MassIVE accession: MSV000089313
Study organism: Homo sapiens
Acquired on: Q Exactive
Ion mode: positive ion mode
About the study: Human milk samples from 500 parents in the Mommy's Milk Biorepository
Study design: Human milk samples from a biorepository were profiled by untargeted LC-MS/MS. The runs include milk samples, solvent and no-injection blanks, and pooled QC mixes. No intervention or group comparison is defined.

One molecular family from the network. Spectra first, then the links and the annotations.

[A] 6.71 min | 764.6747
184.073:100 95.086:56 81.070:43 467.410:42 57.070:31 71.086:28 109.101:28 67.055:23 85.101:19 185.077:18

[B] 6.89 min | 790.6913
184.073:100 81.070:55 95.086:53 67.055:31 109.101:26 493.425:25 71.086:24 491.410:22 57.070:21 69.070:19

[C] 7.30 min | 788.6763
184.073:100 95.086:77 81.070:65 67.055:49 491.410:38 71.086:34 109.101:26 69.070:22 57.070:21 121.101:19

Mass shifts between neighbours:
B vs A: delta m/z 26.017, +C2H2
B vs C: delta m/z 2.015, +H2

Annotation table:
B: triacylglycerol; TG 46:3; C49H88O6; [M+NH4]+. Only the total of carbons and double bonds is known.
A: The ion is best explained as C47H90NO6+.
C: [M+NH4]+ of TG 46:4, C49H86O6 (rule-based lipid annotation). Sum composition; the individual chains are not resolved.
